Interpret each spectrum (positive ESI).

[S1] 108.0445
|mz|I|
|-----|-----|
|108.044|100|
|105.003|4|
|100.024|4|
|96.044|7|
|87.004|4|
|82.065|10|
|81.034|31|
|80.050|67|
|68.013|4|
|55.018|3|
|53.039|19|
The ion is C6H6NO+. Estimated probability 0.99. RT 4 s.
Assigned peaks: 53.039: C4H5+ (C2HNO lost); 55.018: C3H3O+ (C3H3N lost); 68.013: C3H2NO+ (C3H4 lost); 80.050: C5H6N+ (CO lost); 81.034: C5H5O+ (HCN lost); 108.044: precursor
Possible structures (probability): 3-amino-4-hydroxycyclohexa-2,5-dien-1-one, NC1=CC(=O)C=CC1O as [M+H-H2O]+: 0.18; Pyridine-3-carbaldehyde, O=Cc1cccnc1 as [M+H]+: 0.05; other: 0.77

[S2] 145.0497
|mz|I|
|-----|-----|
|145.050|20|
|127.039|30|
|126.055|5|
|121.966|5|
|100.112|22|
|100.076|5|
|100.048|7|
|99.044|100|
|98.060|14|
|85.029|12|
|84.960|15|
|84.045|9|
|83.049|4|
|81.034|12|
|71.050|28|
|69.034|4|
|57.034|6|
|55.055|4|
The ion is C6H9O4+. Estimated probability 1.00. RT 4 s.
Assigned peaks: 55.055: C4H7+ (C2H2O4 lost); 57.034: C3H5O+ (C3H4O3 lost); 69.034: C4H5O+ (C2H4O3 lost); 71.050: C4H7O+ (C2H2O3 lost); 81.034: C5H5O+ (CH2O2 + H2O lost); 83.049: C5H7O+ (CH2O3 lost); 85.029: C4H5O2+ (C2H4O2 lost); 99.044: C5H7O2+ (CH2O2 lost); 127.039: C6H7O3+ (H2O lost); 145.050: precursor

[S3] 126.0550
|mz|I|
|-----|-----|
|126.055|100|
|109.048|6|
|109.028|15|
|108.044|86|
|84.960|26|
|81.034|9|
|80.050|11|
Ion C6H8NO2+, likely [M+H]+ of C6H7NO2; structure open. Likely class: Phenols. Estimated probability 0.96. RT 5 s.
Assigned peaks: 80.050: C5H6N+ (CH2O2 lost); 81.034: C5H5O+ (CH3NO lost); 108.044: C6H6NO+ (H2O lost); 109.028: C6H5O2+ (NH3 lost); 126.055: precursor
Possible structures for C6H7NO2 [M+H]+ (probability): 4-aminobenzene-1,3-diol, Nc1ccc(O)cc1O: 0.06; 4-Aminocatechol, Nc1ccc(O)c(O)c1: 0.06; 3-aminobenzene-1,2-diol, Nc1cccc(O)c1O: 0.06; 2-aminobenzene-1,3-diol, Nc1c(O)cccc1O: 0.05; aminohydroquinone, Nc1cc(O)ccc1O: 0.04; other: 0.73

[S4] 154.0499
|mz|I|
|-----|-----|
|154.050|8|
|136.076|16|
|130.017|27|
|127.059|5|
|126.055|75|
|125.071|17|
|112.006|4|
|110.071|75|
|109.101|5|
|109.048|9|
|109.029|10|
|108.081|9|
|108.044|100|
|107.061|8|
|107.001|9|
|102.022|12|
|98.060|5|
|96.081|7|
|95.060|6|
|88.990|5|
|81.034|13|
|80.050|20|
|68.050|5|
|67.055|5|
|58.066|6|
The ion is C7H8NO3+. Estimated probability 0.99. RT 13 s.
Assigned peaks: 67.055: C5H7+ (C2HNO3 lost); 68.050: C4H6N+ (C3H2O3 lost); 80.050: C5H6N+ (C2H2O3 lost); 81.034: C5H5O+ (C2H3NO2 lost); 98.060: C5H8NO+ (C2O2 lost); 108.044: C6H6NO+ (CH2O2 lost); 109.029: C6H5O2+ (CH3NO lost); 126.055: C6H8NO2+ (CO lost); 154.050: precursor

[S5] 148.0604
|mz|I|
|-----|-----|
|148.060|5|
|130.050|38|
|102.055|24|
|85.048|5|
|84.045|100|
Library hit: glutamic acid; C5H9NO4; [M+H]+; OC(=O)CCC(N)C(=O)O. Compound class: Organic acids and derivatives / Carboxylic acids and derivatives. RT 15 s.
Assigned peaks: 84.045: C4H6NO+ (CH2O2 + H2O lost); 102.055: C4H8NO2+ (CH2O2 lost); 130.050: C5H8NO3+ (H2O lost); 148.060: precursor

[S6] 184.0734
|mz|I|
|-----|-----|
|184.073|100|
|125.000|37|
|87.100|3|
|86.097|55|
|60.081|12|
C5H15NO4P, seen as [M]+. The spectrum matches Phosphocholine, C[N+](C)(C)CCOP(=O)(O)O (MSI level 2). Stereochemistry is not determined. RT 17 s.
Assigned peaks: 60.081: C3H10N+ protonated trimethylamine; 86.097: C5H12N+ (H3PO4 lost); 125.000: C2H6O4P+ (C3H9N lost); 184.073: precursor

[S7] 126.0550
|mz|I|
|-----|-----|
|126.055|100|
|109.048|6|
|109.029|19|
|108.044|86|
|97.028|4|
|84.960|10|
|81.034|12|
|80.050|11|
The ion is C6H8NO2+. Likely class: Phenols. Estimated probability 1.00. RT 21 s.
Assigned peaks: 80.050: C5H6N+ (CH2O2 lost); 81.034: C5H5O+ (CH3NO lost); 97.028: C5H5O2+ (CH3N lost); 108.044: C6H6NO+ (H2O lost); 109.029: C6H5O2+ (NH3 lost); 126.055: precursor

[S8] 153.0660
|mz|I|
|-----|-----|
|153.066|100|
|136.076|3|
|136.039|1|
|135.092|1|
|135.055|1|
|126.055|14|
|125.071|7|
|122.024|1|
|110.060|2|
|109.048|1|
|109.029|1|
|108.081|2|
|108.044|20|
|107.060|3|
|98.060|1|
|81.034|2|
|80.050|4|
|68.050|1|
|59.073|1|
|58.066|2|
The ion is C7H9N2O2+. Estimated probability 1.00. RT 23 s.
Assigned peaks: 68.050: C4H6N+ (C3H3NO2 lost); 80.050: C5H6N+ (C2H3NO2 lost); 81.034: C5H5O+ (C2H4N2O lost); 98.060: C5H8NO+ (C2HNO lost); 107.060: C6H7N2+ (CH2O2 lost); 108.044: C6H6NO+ (CH3NO lost); 109.029: C6H5O2+ (CH4N2 lost); 110.060: C6H8NO+ (HNCO lost); 122.024: C6H4NO2+ (CH5N lost); 125.071: C6H9N2O+ (CO lost); 126.055: C6H8NO2+ (HCN lost); 135.055: C7H7N2O+ (H2O lost); 136.039: C7H6NO2+ (NH3 lost); 153.066: precursor

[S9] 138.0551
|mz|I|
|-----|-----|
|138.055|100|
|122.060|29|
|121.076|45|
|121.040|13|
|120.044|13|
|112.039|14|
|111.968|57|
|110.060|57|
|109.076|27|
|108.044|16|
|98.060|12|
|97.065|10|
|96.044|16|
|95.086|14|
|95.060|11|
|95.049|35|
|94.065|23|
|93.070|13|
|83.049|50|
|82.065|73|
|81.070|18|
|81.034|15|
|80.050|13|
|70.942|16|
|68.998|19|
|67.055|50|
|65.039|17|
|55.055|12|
The ion is C7H8NO2+. Estimated probability 0.99. RT 24 s.
Assigned peaks: 55.055: C4H7+ (C3HNO2 lost); 65.039: C5H5+ (C2H3NO2 lost); 67.055: C5H7+ (C2HNO2 lost); 68.998: C3HO2+ (C4H7N lost); 80.050: C5H6N+ (C2H2O2 lost); 81.034: C5H5O+ (C2H3NO lost); 82.065: C5H8N+ (C2O2 lost); 83.049: C5H7O+ (C2HNO lost); 94.065: C6H8N+ (CO2 lost); 95.049: C6H7O+ (HNCO lost); 96.044: C5H6NO+ (C2H2O lost); 108.044: C6H6NO+ (CH2O lost); 110.060: C6H8NO+ (CO lost); 112.039: C5H6NO2+ (C2H2 lost); 120.044: C7H6NO+ (H2O lost); 138.055: precursor

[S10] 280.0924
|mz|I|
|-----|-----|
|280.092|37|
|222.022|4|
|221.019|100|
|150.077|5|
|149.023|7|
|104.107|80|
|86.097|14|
[M+Na]+ of C8H20NO6P: Glycero-3-phosphocholine, C[N+](C)(C)CCOP(=O)([O-])OCC(O)CO. Likely class: Glycerophospholipids. Estimated probability 0.97. RT 27 s.
Assigned peaks: 86.097: C5H12N+; 104.107: C5H14NO+ choline; 221.019: C5H11NaO6P+ from *CCOP(=O)([O-])OCC(O)CO; 280.092: precursor
Possible structures for C8H20NO6P [M+Na]+ (probability): Glycero-3-phosphocholine, C[N+](C)(C)CCOP(=O)([O-])OCC(O)CO: 0.97; other: 0.03

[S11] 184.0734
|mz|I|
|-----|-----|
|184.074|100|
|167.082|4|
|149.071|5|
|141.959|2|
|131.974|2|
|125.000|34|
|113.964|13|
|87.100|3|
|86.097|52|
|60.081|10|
[M+H]+, C5H14NO4P, C[N+](C)(C)CCOP(=O)([O-])O, Phosphocholine [level 2]. (Organic nitrogen compounds / Organonitrogen compounds). RT 27 s.
Assigned peaks: 60.081: C3H10N+ protonated trimethylamine; 86.097: C5H12N+ (H3PO4 lost); 125.000: C2H6O4P+ (C3H9N lost); 184.074: precursor

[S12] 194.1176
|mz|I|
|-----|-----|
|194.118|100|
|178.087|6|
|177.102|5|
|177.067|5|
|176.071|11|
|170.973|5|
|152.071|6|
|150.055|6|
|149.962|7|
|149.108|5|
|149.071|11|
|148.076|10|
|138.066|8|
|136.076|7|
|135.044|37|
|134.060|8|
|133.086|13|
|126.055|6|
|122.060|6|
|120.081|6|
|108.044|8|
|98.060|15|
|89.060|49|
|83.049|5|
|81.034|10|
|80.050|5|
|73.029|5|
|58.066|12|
The ion is C11H16NO2+. Estimated probability 0.99. RT 32 s.
Assigned peaks: 58.066: C3H8N+; 73.029: C3H5O2+; 80.050: C5H6N+; 81.034: C5H5O+; 83.049: C5H7O+; 98.060: C5H8NO+ (C6H8O lost); 108.044: C6H6NO+ (C5H10O lost); 120.081: C8H10N+ (C3H6O2 lost); 122.060: C7H8NO+ (C4H8O lost); 126.055: C6H8NO2+ (C5H8 lost); 134.060: C8H8NO+ (C3H8O lost); 135.044: C8H7O2+ (C3H9N lost); 136.076: C8H10NO+ (C3H6O lost); 148.076: C9H10NO+ (C2H6O lost); 150.055: C8H8NO2+ (C3H8 lost); 152.071: C8H10NO2+ (C3H6 lost); 178.087: C10H12NO2+ (CH4 lost); 194.118: precursor
Possible structures (probability): (3-carboxyphenyl)methyl-trimethylazanium, C[N+](C)(C)Cc1cccc(C(=O)O)c1 as [M]+: 0.21; (4-carboxyphenyl)methyl-trimethylazanium, C[N+](C)(C)Cc1ccc(C(=O)O)cc1 as [M]+: 0.15; 1,3-Benzodioxolylbutanamine, CCC(N)Cc1ccc2c(c1)OCO2 as [M+H]+: 0.08; C[N+](C)(C)Cc1ccc2c(c1)OCO2 as [M]+ (in silico): 0.03; other: 0.53

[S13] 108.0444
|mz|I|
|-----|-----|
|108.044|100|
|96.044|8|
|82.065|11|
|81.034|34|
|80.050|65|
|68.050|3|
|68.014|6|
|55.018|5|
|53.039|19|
The ion is C6H6NO+. Estimated probability 0.99. RT 33 s.
Assigned peaks: 53.039: C4H5+ (C2HNO lost); 55.018: C3H3O+ (C3H3N lost); 68.014: C3H2NO+ (C3H4 lost); 80.050: C5H6N+ (CO lost); 81.034: C5H5O+ (HCN lost); 108.044: precursor
Possible structures (probability): 3-amino-4-hydroxycyclohexa-2,5-dien-1-one, NC1=CC(=O)C=CC1O as [M+H-H2O]+: 0.09; Pyridine-3-carbaldehyde, O=Cc1cccnc1 as [M+H]+: 0.05; other: 0.86

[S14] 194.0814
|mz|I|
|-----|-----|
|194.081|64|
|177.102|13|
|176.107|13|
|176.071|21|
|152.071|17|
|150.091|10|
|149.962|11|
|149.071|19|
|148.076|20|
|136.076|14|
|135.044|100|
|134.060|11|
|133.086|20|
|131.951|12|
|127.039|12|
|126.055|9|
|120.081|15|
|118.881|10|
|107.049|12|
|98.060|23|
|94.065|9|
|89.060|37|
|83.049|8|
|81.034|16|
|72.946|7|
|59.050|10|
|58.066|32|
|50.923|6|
The ion is C10H12NO3+. Estimated probability 0.99. RT 33 s.
Assigned peaks: 58.066: C3H8N+; 59.050: C3H7O+; 81.034: C5H5O+; 83.049: C5H7O+; 89.060: C4H9O2+; 94.065: C6H8N+; 98.060: C5H8NO+ (C5H4O2 lost); 107.049: C7H7O+ (C3H5NO2 lost); 120.081: C8H10N+ (C2H2O3 lost); 126.055: C6H8NO2+ (C4H4O lost); 127.039: C6H7O3+ (C4H5N lost); 134.060: C8H8NO+ (C2H4O2 lost); 135.044: C8H7O2+ (C2H5NO lost); 136.076: C8H10NO+ (C2H2O2 lost); 148.076: C9H10NO+ (CH2O2 lost); 150.091: C9H12NO+ (CO2 lost); 152.071: C8H10NO2+ (C2H2O lost); 176.071: C10H10NO2+ (H2O lost); 194.081: precursor

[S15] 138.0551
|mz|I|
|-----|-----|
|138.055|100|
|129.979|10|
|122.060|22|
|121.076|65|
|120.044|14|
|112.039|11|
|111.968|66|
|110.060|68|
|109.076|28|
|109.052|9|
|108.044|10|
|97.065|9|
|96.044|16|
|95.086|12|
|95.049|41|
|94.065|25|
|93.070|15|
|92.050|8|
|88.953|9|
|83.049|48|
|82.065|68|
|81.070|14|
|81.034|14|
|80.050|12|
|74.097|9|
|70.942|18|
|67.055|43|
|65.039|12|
The ion is C7H8NO2+. Estimated probability 0.99. RT 35 s.
Assigned peaks: 65.039: C5H5+ (C2H3NO2 lost); 67.055: C5H7+ (C2HNO2 lost); 80.050: C5H6N+ (C2H2O2 lost); 81.034: C5H5O+ (C2H3NO lost); 82.065: C5H8N+ (C2O2 lost); 83.049: C5H7O+ (C2HNO lost); 92.050: C6H6N+ (CH2O2 lost); 94.065: C6H8N+ (CO2 lost); 95.049: C6H7O+ (HNCO lost); 96.044: C5H6NO+ (C2H2O lost); 108.044: C6H6NO+ (CH2O lost); 109.052: C6H7NO+•; 110.060: C6H8NO+ (CO lost); 112.039: C5H6NO2+ (C2H2 lost); 120.044: C7H6NO+ (H2O lost); 138.055: precursor

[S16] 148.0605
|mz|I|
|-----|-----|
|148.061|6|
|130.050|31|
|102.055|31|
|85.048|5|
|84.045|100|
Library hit: glutamic acid; C5H9NO4; [M+H]+; NC(CCC(=O)O)C(=O)O. Regioisomers cannot be ruled out by MS2. RT 36 s.
Assigned peaks: 84.045: C4H6NO+ (CH2O2 + H2O lost); 102.055: C4H8NO2+ (CH2O2 lost); 130.050: C5H8NO3+ (H2O lost); 148.061: precursor

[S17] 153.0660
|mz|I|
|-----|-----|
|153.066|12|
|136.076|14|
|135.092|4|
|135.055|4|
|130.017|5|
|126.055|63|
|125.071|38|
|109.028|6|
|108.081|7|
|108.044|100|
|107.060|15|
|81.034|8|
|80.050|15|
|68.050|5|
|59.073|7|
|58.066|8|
Ion C7H9N2O2+, likely [M+H]+ of C7H8N2O2; structure open. Estimated probability 0.85. RT 37 s.
Assigned peaks: 68.050: C4H6N+ (C3H3NO2 lost); 80.050: C5H6N+ (C2H3NO2 lost); 81.034: C5H5O+ (C2H4N2O lost); 107.060: C6H7N2+ (CH2O2 lost); 108.044: C6H6NO+ (CH3NO lost); 109.028: C6H5O2+ (CH4N2 lost); 125.071: C6H9N2O+ (CO lost); 126.055: C6H8NO2+ (HCN lost); 135.055: C7H7N2O+ (H2O lost); 153.066: precursor

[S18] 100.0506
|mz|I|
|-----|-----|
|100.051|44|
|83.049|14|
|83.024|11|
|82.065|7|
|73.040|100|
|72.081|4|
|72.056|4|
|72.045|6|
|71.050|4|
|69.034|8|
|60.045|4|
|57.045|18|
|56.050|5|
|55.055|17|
Ion C3H6N3O+, likely [M+H]+ of C3H5N3O; structure open. Estimated probability 0.98. RT 37 s.
Assigned peaks: 57.045: C2H5N2+ (HNCO lost); 60.045: C2H6NO+ (CN2 lost); 73.040: C2H5N2O+ (HCN lost); 83.024: C3H3N2O+ (NH3 lost); 100.051: precursor
Possible structures for C3H5N3O [M+H]+ (probability): cyanomethylurea, N#CCNC(N)=O: 0.13; 5-amino-1H-imidazol-4-ol, Nc1[nH]cnc1O: 0.07; N=C1OC(=N)C1N (in silico): 0.06; 4-amino-1,3-dihydroimidazol-2-one, Nc1c[nH]c(=O)[nH]1: 0.05; 2,5-dihydro-1H-1,3,5-triazin-6-one, O=C1NC=NCN1: 0.05; other: 0.64

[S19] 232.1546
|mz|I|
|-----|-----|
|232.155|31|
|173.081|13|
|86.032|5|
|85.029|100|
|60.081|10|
Lipid CAR 4:0 (C11H21NO4, [M+H]+), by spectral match. RT 37 s.
Assigned peaks: 60.081: C3H10N+; 85.029: C4H5O2+; 173.081: C8H13O4+ (C3H9N lost); 232.155: precursor

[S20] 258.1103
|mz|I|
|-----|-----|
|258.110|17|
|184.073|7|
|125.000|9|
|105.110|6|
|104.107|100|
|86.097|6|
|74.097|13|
C8H21NO6P, seen as [M]+. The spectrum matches Glycero-3-phosphocholine, C[N+](C)(C)CCOP(=O)(O)OCC(O)CO (MSI level 2). Belongs to Lipids and lipid-like molecules / Glycerophospholipids. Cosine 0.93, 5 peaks. RT 37 s.
Assigned peaks: 86.097: C5H12N+; 104.107: C5H14NO+; 125.000: C2H6O4P+; 184.073: C5H15NO4P+ (C3H6O2 lost); 258.110: precursor

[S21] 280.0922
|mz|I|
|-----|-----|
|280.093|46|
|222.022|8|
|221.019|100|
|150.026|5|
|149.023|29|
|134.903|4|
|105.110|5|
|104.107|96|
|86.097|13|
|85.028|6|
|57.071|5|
[M+Na]+ of C8H20NO6P: Glycero-3-phosphocholine, C[N+](C)(C)CCOP(=O)([O-])OCC(O)CO. Estimated probability 0.95. RT 38 s.
Assigned peaks: 57.071: C4H9+; 85.028: C4H5O2+; 86.097: C5H12N+; 104.107: C5H14NO+ choline; 221.019: C5H11NaO6P+ from *CCOP(=O)([O-])OCC(O)CO; 280.093: precursor
Possible structures for C8H20NO6P [M+Na]+ (probability): Glycero-3-phosphocholine, C[N+](C)(C)CCOP(=O)([O-])OCC(O)CO: 0.95; other: 0.05

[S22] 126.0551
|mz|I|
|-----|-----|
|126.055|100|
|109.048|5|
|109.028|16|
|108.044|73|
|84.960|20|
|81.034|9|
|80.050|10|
The ion is C6H8NO2+. Likely class: Phenols. Estimated probability 1.00. RT 43 s.
Assigned peaks: 80.050: C5H6N+ (CH2O2 lost); 81.034: C5H5O+ (CH3NO lost); 108.044: C6H6NO+ (H2O lost); 109.028: C6H5O2+ (NH3 lost); 126.055: precursor

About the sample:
Organism: Homo sapiens
Acquired on: Q Exactive
Study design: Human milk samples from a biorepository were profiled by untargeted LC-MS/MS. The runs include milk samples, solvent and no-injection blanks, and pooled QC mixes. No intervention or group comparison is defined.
Material: human milk
